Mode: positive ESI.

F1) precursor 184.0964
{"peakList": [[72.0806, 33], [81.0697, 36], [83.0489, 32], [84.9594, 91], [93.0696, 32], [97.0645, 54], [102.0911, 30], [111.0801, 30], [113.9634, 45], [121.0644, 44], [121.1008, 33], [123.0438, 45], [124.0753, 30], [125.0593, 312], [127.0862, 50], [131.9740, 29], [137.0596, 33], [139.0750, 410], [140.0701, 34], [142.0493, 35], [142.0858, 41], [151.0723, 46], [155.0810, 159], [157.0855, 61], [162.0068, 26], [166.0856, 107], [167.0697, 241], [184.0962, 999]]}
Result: C9H14NO3+; most likely C9H13NO3 as [M+H]+. No structure assigned. Elutes at 0.7 min.
Structure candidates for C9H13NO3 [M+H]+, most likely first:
3-Aipta, CC(=O)C1=C(O)C(C(C)C)NC1=O: 19%
other: 81%
Peak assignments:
72.0806 C4H10N+
81.0697 C6H9+
83.0489 C5H7O+
93.0696 C7H9+ loss of C2H5NO3
97.0645 C6H9O+ loss of C3H5NO2
102.0911 C5H12NO+ loss of C4H2O2
111.0801 C7H11O+ loss of C2H3NO2
121.0644 C8H9O+ loss of CH5NO2
123.0438 C7H7O2+ loss of C2H7NO
124.0753 C7H10NO+ loss of C2H4O2
125.0593 C7H9O2+ loss of C2H5NO
137.0596 C8H9O2+ loss of CH5NO
139.0750 C8H11O2+ loss of CH3NO
140.0701 C7H10NO2+ loss of C2H4O
142.0493 C6H8NO3+ loss of C3H6
142.0858 C7H12NO2+ loss of C2H2O
157.0855 C8H13O3+ loss of HCN
166.0856 C9H12NO2+ loss of H2O
167.0697 C9H11O3+ loss of NH3
184.0962 C9H14NO3+ precursor

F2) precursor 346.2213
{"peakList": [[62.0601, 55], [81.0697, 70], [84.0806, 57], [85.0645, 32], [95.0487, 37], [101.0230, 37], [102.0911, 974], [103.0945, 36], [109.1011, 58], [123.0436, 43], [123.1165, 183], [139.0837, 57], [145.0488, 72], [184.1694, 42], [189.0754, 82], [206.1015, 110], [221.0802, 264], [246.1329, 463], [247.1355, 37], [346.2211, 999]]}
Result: C17H32NO6+; most likely C17H31NO6 as [M+H]+. No structure assigned. Elutes at 0.7 min.
Structure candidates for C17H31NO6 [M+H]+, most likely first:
CC1(C)CC(O)CC(C)(C)N1CCOC(=O)CCC(=O)OCCO (in silico): 16%
COC(=O)CC(OCCN1C(C)(C)CC(O)CC1(C)C)C(=O)OC: 3%
other: 81%
Peak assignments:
62.0601 C2H8NO+
81.0697 C6H9+
84.0806 C5H10N+
102.0911 C5H12NO+
109.1011 C8H13+
123.0436 C7H7O2+
123.1165 C9H15+
145.0488 C6H9O4+
184.1694 C11H22NO+
189.0754 C8H13O5+
206.1015 C8H16NO5+
246.1329 C11H20NO5+
346.2211 C17H32NO6+ precursor

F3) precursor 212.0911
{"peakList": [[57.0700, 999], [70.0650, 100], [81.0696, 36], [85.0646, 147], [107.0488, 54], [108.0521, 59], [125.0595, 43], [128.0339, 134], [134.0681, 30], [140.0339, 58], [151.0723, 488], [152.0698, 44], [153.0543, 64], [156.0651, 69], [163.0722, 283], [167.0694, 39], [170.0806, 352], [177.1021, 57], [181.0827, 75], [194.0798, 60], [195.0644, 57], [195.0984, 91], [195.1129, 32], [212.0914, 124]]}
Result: Ion formula C10H14NO4+; adduct and structure open. Elutes at 0.8 min.
Peak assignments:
57.0700 C4H9+
70.0650 C4H8N+
85.0646 C5H9O+
107.0488 C7H7O+
125.0595 C7H9O2+ loss of C3H5NO2
128.0339 C5H6NO3+ loss of C5H8O
140.0339 C6H6NO3+ loss of C4H8O
152.0698 C8H10NO2+ loss of C2H4O2
153.0543 C8H9O3+ loss of C2H5NO
156.0651 C7H10NO3+ loss of C3H4O
170.0806 C8H12NO3+ loss of C2H2O
194.0798 C10H12NO3+ loss of H2O
195.0644 C10H11O4+ loss of NH3
212.0914 C10H14NO4+ precursor

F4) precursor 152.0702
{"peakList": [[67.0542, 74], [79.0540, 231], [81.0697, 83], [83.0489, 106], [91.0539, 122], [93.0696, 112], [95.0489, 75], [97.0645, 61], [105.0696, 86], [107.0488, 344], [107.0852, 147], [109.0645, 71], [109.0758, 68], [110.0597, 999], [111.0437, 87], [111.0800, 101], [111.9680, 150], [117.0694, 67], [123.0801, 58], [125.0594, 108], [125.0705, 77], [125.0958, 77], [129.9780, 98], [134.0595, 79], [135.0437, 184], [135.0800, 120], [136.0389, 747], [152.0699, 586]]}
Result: Ion formula C8H10NO2+; adduct and structure open. Elutes at 0.8 min.
Peak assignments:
67.0542 C5H7+ loss of C3H3NO2
79.0540 C6H7+ loss of C2H3NO2
81.0697 C6H9+ loss of C2HNO2
83.0489 C5H7O+ loss of C3H3NO
91.0539 C7H7+ loss of CH3NO2
93.0696 C7H9+ loss of CHNO2
95.0489 C6H7O+ loss of C2H3NO
97.0645 C6H9O+ loss of C2HNO
107.0488 C7H7O+ loss of CH3NO
109.0645 C7H9O+ loss of HNCO
110.0597 C6H8NO+ loss of C2H2O
111.0437 C6H7O2+ loss of C2H3N
125.0594 C7H9O2+ loss of HCN
134.0595 C8H8NO+ loss of H2O
135.0437 C8H7O2+ loss of NH3
136.0389 C7H6NO2+ loss of CH4
152.0699 C8H10NO2+ precursor

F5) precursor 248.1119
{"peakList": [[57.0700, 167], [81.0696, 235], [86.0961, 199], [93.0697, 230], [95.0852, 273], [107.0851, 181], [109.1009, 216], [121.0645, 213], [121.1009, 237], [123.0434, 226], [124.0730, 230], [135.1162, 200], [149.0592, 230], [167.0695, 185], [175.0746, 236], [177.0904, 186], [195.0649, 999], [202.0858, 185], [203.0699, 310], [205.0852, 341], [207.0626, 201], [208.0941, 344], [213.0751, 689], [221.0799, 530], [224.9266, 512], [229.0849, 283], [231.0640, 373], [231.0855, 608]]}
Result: Ion formula C10H18NO6+; adduct and structure open. Elutes at 0.8 min.
Peak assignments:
57.0700 C4H9+
81.0696 C6H9+
86.0961 C5H12N+
93.0697 C7H9+
95.0852 C7H11+
107.0851 C8H11+
109.1009 C8H13+
121.0645 C8H9O+
123.0434 C7H7O2+
149.0592 C9H9O2+ loss of CH9NO4
167.0695 C9H11O3+ loss of CH7NO3
195.0649 C10H11O4+ loss of 2 H2O + NH3
213.0751 C10H13O5+ loss of H2O + NH3
231.0855 C10H15O6+ loss of NH3

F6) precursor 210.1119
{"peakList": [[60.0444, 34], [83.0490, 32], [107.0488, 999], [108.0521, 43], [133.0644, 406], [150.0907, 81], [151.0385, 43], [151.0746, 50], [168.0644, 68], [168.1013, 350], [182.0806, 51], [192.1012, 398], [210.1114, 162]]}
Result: C11H16NO3+; most likely C11H15NO3 as [M+H]+. No structure assigned. Elutes at 0.8 min.
Peak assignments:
107.0488 C7H7O+
133.0644 C9H9O+ loss of C2H7NO2
150.0907 C9H12NO+ loss of C2H4O2
151.0385 C8H7O3+ loss of C3H9N
151.0746 C9H11O2+ loss of C2H5NO
168.0644 C8H10NO3+ loss of C3H6
168.1013 C9H14NO2+ loss of C2H2O
182.0806 C9H12NO3+ loss of C2H4
192.1012 C11H14NO2+ loss of H2O
210.1114 C11H16NO3+ precursor

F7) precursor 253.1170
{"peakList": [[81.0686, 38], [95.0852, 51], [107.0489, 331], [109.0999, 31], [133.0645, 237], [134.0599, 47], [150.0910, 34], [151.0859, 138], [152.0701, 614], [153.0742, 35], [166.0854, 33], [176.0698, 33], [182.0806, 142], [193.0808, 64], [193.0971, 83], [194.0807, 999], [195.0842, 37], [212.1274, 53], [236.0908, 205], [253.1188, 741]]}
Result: C12H17N2O4+; most likely C12H16N2O4 as [M+H]+. No structure assigned. Elutes at 0.8 min.
Structure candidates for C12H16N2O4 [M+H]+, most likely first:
CC(=O)NCc1c(COC(C)=O)cnc(C)c1O (in silico): 9%
N-[[3-(acetamidomethoxy)phenoxy]methyl]acetamide, CC(=O)NCOc1cccc(OCNC(C)=O)c1: 4%
COC(=O)C1(NC(C)=O)CC(C)C(C)=C(C#N)O1: 3%
other: 84%
Peak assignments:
95.0852 C7H11+
107.0489 C7H7O+
133.0645 C9H9O+
134.0599 C8H8NO+
151.0859 C8H11N2O+
152.0701 C8H10NO2+
182.0806 C9H12NO3+ loss of C3H5NO
193.0971 C10H13N2O2+ loss of C2H4O2
194.0807 C10H12NO3+ loss of C2H5NO
236.0908 C12H14NO4+ loss of NH3
253.1188 C12H17N2O4+ precursor

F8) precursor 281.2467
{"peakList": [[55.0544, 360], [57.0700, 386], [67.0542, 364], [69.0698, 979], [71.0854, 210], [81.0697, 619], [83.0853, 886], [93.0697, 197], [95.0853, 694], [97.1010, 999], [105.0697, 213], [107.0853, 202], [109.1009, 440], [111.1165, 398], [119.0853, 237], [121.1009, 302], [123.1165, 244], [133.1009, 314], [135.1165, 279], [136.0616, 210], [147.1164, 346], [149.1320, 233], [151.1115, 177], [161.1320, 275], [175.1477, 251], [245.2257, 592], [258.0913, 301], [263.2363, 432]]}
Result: Ion formula C18H33O2+; adduct and structure open. Likely class: Fatty Acyls. Elutes at 0.9 min.
Peak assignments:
55.0544 C4H7+
57.0700 C4H9+
67.0542 C5H7+
69.0698 C5H9+
71.0854 C5H11+
81.0697 C6H9+
83.0853 C6H11+
93.0697 C7H9+
95.0853 C7H11+
97.1010 C7H13+
105.0697 C8H9+
107.0853 C8H11+
109.1009 C8H13+
111.1165 C8H15+
119.0853 C9H11+
123.1165 C9H15+
135.1165 C10H15+
149.1320 C11H17+
151.1115 C10H15O+
245.2257 C18H29+ loss of 2 H2O
263.2363 C18H31O+ loss of H2O

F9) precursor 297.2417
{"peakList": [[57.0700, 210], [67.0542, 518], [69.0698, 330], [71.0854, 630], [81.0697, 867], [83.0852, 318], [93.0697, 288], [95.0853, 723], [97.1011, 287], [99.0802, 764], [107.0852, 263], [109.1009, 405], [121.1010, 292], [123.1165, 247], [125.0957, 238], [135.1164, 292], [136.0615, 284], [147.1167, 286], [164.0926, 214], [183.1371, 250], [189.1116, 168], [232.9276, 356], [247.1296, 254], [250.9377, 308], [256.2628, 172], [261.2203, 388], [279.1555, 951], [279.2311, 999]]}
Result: Ion formula C18H33O3+; adduct and structure open. Elutes at 0.9 min.
Peak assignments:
57.0700 C4H9+
67.0542 C5H7+
69.0698 C5H9+
71.0854 C5H11+
81.0697 C6H9+
83.0852 C6H11+
93.0697 C7H9+
95.0853 C7H11+
97.1011 C7H13+
99.0802 C6H11O+
107.0852 C8H11+
109.1009 C8H13+
123.1165 C9H15+
125.0957 C8H13O+
135.1164 C10H15+
183.1371 C11H19O2+
261.2203 C18H29O+ loss of 2 H2O
279.2311 C18H31O2+ loss of H2O

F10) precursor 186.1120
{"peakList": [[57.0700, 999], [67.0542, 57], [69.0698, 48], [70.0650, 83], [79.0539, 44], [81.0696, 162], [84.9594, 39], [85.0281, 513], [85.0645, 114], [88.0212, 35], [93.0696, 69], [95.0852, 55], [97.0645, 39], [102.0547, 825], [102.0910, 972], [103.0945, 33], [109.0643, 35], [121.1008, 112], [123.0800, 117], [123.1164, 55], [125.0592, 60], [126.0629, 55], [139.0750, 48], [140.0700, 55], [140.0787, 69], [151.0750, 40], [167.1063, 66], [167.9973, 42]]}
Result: Ion formula C9H16NO3+; adduct and structure open. Elutes at 0.9 min.
Peak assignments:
57.0700 C4H9+
67.0542 C5H7+
69.0698 C5H9+
70.0650 C4H8N+
79.0539 C6H7+
81.0696 C6H9+
85.0281 C4H5O2+
85.0645 C5H9O+
93.0696 C7H9+ loss of C2H7NO3
95.0852 C7H11+ loss of C2H5NO3
102.0547 C4H8NO2+ loss of C5H8O
102.0910 C5H12NO+ loss of C4H4O2
123.0800 C8H11O+ loss of CH5NO2
125.0592 C7H9O2+ loss of C2H7NO
139.0750 C8H11O2+ loss of CH5NO
140.0700 C7H10NO2+ loss of C2H6O

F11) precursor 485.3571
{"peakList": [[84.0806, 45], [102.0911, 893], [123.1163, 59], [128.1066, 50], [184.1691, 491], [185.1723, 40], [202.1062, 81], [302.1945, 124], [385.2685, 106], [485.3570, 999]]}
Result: C26H49N2O6+; most likely C26H48N2O6 as [M+H]+. No structure assigned. Likely class: Piperidines. Elutes at 0.9 min.
Structure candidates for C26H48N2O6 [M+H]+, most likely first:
CC1(C)CC(OC(=O)CCC(=O)OC2CC(C)(C)N(CCO)C(C)(C)C2)CC(C)(C)N1CCO: 49%
CCON1C(C)(C)CC(OC(=O)CCC(=O)OC2CC(C)(C)N(OCC)C(C)(C)C2)CC1(C)C: 5%
other: 46%
Peak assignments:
84.0806 C5H10N+
102.0911 C5H12NO+
123.1163 C9H15+
128.1066 C7H14NO+
184.1691 C11H22NO+
202.1062 C9H16NO4+
302.1945 C15H28NO5+
385.2685 C20H37N2O5+
485.3570 C26H49N2O6+ precursor

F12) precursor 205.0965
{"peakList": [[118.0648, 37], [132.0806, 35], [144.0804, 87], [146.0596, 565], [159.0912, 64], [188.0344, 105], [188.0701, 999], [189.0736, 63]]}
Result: Tryptophan, C11H12N2O2, [M+H]+, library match (level 2). SMILES NC(Cc1c[nH]c2ccccc12)C(=O)O Could also be O=C(O)CNCc1c[nH]c2ccccc12. Elutes at 1.0 min.
Peak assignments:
118.0648 C8H8N+ loss of C3H5NO2
132.0806 C9H10N+ loss of C2H3NO2
144.0804 C10H10N+ loss of CH3NO2
146.0596 C9H8NO+ loss of C2H5NO
159.0912 C10H11N2+ loss of CH2O2
188.0701 C11H10NO2+ loss of NH3

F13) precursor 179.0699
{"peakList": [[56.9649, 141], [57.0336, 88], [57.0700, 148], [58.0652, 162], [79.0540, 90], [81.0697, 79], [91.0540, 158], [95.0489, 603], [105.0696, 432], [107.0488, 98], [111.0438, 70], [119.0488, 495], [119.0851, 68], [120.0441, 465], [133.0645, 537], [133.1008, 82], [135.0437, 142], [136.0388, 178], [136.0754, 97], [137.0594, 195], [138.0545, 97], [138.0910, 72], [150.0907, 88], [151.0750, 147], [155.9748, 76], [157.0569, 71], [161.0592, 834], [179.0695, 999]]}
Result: C10H11O3+; most likely C10H10O3 as [M+H]+. No structure assigned. Elutes at 1.0 min.
Peak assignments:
57.0336 C3H5O+
79.0540 C6H7+
81.0697 C6H9+ loss of C4H2O3
91.0540 C7H7+ loss of C3H4O3
95.0489 C6H7O+ loss of C4H4O2
105.0696 C8H9+ loss of C2H2O3
107.0488 C7H7O+ loss of C3H4O2
111.0438 C6H7O2+ loss of C4H4O
119.0488 C8H7O+ loss of C2H4O2
133.0645 C9H9O+ loss of CH2O2
135.0437 C8H7O2+ loss of C2H4O
137.0594 C8H9O2+ loss of C2H2O
151.0750 C9H11O2+ loss of CO
161.0592 C10H9O2+ loss of H2O
179.0695 C10H11O3+ precursor

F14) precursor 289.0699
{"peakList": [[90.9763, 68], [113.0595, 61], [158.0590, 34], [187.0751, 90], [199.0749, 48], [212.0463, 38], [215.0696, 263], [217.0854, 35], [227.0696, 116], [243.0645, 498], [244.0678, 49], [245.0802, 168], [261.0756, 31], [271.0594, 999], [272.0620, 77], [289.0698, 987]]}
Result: C15H13O6+; most likely C15H12O6 as [M+H]+. No structure assigned. Elutes at 1.1 min.
Structure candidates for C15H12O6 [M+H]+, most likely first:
Dehydroaltenusin, COc1cc(O)c2c(c1)C1=CC(=O)C(O)=CC1(C)OC2=O: 30%
COc1cc(O)c2c(c1)C1(C=C(O)C(=O)C=C1C)OC2=O: 12%
Alterlactone, COc1cc(O)c2c(c1)-c1cc(O)c(O)cc1COC2=O: 7%
COc1cc(O)c2c(c1)C(=O)C1=C(C(=O)OC(C)C1)C2=O: 3%
other: 48%
Peak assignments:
187.0751 C12H11O2+
199.0749 C13H11O2+ loss of C2H2O4
215.0696 C13H11O3+ loss of C2H2O3
227.0696 C14H11O3+ loss of CH2O3
243.0645 C14H11O4+ loss of CH2O2
245.0802 C14H13O4+ loss of CO2
271.0594 C15H11O5+ loss of H2O
289.0698 C15H13O6+ precursor

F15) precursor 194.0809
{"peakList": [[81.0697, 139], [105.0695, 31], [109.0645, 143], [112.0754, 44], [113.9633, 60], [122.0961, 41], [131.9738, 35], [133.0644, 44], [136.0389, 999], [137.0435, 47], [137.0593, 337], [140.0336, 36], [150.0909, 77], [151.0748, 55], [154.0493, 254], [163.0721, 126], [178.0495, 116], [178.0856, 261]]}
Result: Ion formula C10H12NO3+; adduct and structure open. Elutes at 1.1 min.
Peak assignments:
81.0697 C6H9+
109.0645 C7H9O+ loss of C3H3NO2
112.0754 C6H10NO+ loss of C4H2O2
122.0961 C8H12N+ loss of C2O3
133.0644 C9H9O+ loss of CH3NO2
136.0389 C7H6NO2+ loss of C3H6O
137.0593 C8H9O2+ loss of C2H3NO
150.0909 C9H12NO+ loss of CO2
151.0748 C9H11O2+ loss of HNCO
154.0493 C7H8NO3+ loss of C3H4
178.0495 C9H8NO3+ loss of CH4

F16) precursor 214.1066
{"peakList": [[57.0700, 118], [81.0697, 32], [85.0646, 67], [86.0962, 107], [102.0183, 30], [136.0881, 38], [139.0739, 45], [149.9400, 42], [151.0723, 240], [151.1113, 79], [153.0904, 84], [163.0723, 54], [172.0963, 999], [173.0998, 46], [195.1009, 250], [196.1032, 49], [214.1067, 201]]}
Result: Ion formula C10H16NO4+; adduct and structure open. Elutes at 1.1 min.
Peak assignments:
57.0700 C4H9+
85.0646 C5H9O+
86.0962 C5H12N+
153.0904 C9H13O2+ loss of CH3NO2
172.0963 C8H14NO3+ loss of C2H2O
214.1067 C10H16NO4+ precursor

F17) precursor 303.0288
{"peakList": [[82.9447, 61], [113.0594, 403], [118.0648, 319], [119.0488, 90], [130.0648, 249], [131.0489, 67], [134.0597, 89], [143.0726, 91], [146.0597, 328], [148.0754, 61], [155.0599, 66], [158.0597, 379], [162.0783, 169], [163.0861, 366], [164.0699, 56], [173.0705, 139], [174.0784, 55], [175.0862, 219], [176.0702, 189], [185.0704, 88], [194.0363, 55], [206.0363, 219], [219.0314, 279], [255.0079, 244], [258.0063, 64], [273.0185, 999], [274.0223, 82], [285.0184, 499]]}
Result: C12H13Cl2N2O3+; most likely C12H12Cl2N2O3 as [M+H]+. No structure assigned. Elutes at 1.1 min.
Peak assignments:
82.9447 CHCl2+
113.0594 C6H9O2+
118.0648 C8H8N+
119.0488 C8H7O+
130.0648 C9H8N+
131.0489 C9H7O+
134.0597 C8H8NO+
146.0597 C9H8NO+
148.0754 C9H10NO+
155.0599 C10H7N2+
158.0597 C10H8NO+
162.0783 C9H10N2O+•
163.0861 C9H11N2O+
164.0699 C9H10NO2+
173.0705 C10H9N2O+
175.0862 C10H11N2O+
176.0702 C10H10NO2+
185.0704 C11H9N2O+
194.0363 C10H9ClNO+
206.0363 C11H9ClNO+ loss of CH4ClNO2
219.0314 C11H8ClN2O+ loss of CH5ClO2
255.0079 C11H9Cl2N2O+ loss of CH4O2
273.0185 C11H11Cl2N2O2+ loss of CH2O
285.0184 C12H11Cl2N2O2+ loss of H2O

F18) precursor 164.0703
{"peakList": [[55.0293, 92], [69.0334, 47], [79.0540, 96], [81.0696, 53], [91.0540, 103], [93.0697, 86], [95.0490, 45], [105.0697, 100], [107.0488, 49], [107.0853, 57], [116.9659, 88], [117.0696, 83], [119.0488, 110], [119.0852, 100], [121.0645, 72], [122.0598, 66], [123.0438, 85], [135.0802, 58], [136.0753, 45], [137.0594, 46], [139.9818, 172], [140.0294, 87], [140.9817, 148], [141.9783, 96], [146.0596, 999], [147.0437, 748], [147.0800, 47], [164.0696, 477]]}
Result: Ion formula C9H10NO2+; adduct and structure open. Elutes at 1.2 min.
Structure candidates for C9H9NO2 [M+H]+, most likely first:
3-(4-hydroxyphenyl)prop-2-enamide, NC(=O)C=Cc1ccc(O)cc1: 21%
other: 79%
Peak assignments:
69.0334 C4H5O+ loss of C5H5NO
79.0540 C6H7+ loss of C3H3NO2
81.0696 C6H9+ loss of C3HNO2
91.0540 C7H7+ loss of C2H3NO2
93.0697 C7H9+ loss of C2HNO2
95.0490 C6H7O+ loss of C3H3NO
105.0697 C8H9+ loss of CHNO2
107.0488 C7H7O+ loss of C2H3NO
119.0488 C8H7O+ loss of CH3NO
121.0645 C8H9O+ loss of HNCO
122.0598 C7H8NO+ loss of C2H2O
123.0438 C7H7O2+ loss of C2H3N
136.0753 C8H10NO+ loss of CO
137.0594 C8H9O2+ loss of HCN
146.0596 C9H8NO+ loss of H2O
147.0437 C9H7O2+ loss of NH3
164.0696 C9H10NO2+ precursor

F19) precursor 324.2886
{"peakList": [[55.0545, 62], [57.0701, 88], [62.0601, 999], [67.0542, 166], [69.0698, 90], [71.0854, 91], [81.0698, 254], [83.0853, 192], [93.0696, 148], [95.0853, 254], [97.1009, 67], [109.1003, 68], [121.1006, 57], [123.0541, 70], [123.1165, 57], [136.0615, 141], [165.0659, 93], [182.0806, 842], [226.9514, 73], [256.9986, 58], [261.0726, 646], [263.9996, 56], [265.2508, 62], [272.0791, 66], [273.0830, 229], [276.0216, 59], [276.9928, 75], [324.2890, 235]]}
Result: Lipid: NAE 18:2 (C20H37NO2, [M+H]+). Elutes at 1.2 min.
Peak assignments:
55.0545 C4H7+
57.0701 C4H9+
62.0601 C2H8NO+
67.0542 C5H7+
69.0698 C5H9+
71.0854 C5H11+
81.0698 C6H9+
83.0853 C6H11+
93.0696 C7H9+
95.0853 C7H11+
97.1009 C7H13+
109.1003 C8H13+
123.1165 C9H15+
324.2890 C20H38NO2+ precursor

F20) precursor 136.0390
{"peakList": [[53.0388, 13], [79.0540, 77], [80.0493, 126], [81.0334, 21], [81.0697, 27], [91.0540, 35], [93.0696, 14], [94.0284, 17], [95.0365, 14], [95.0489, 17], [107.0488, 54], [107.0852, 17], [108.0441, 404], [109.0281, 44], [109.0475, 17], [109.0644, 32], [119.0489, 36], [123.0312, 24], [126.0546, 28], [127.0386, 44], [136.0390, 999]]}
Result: Ion formula C7H6NO2+; adduct and structure open. Elutes at 1.2 min.
Peak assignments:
80.0493 C5H6N+ loss of C2O2
81.0334 C5H5O+ loss of C2HNO
94.0284 C5H4NO+ loss of C2H2O
108.0441 C6H6NO+ loss of CO
109.0281 C6H5O2+ loss of HCN
136.0390 C7H6NO2+ precursor

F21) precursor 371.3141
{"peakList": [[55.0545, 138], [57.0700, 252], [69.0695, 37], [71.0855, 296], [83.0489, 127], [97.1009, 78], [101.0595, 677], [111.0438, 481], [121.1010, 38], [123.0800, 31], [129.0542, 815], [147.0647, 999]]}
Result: [M+H]+, C22H42O4, C(CCC)C(CC)COC(=O)CCCCC(=O)OCC(CC)CCCC, Di(2-ethylhexyl) adipate [level 2]. Belongs to Lipids and lipid-like molecules > Fatty Acyls. Elutes at 1.2 min.
Peak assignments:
55.0545 C4H7+
57.0700 C4H9+
71.0855 C5H11+
83.0489 C5H7O+
101.0595 C5H9O2+
111.0438 C6H7O2+
129.0542 C6H9O3+
147.0647 C6H11O4+

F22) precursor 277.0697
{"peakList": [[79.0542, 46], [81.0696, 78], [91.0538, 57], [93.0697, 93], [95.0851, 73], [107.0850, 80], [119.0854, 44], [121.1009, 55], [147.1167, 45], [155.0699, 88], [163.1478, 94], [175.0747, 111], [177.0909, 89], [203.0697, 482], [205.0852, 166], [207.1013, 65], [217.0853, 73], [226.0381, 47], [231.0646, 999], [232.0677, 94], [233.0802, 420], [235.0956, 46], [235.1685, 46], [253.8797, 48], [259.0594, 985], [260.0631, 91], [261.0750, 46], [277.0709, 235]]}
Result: C14H13O6+; most likely C14H12O6 as [M+H]+. No structure assigned. Elutes at 1.2 min.
Peak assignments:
79.0542 C6H7+
81.0696 C6H9+
91.0538 C7H7+
93.0697 C7H9+
175.0747 C11H11O2+
177.0909 C11H13O2+ loss of C3O4
203.0697 C12H11O3+ loss of C2H2O3
205.0852 C12H13O3+ loss of C2O3
231.0646 C13H11O4+ loss of CH2O2
233.0802 C13H13O4+ loss of CO2
259.0594 C14H11O5+ loss of H2O
277.0709 C14H13O6+ precursor

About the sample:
Species: Alternaria
MS platform: Q Exactive
Study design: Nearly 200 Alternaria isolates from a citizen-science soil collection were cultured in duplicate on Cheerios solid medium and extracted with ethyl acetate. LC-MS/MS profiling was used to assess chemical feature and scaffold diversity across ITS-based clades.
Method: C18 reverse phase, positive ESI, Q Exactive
Material: fungal culture extract
Extract: ethyl acetate
Time: 3 weeks
Dataset: Chemical and Genetic Fungal Diversity
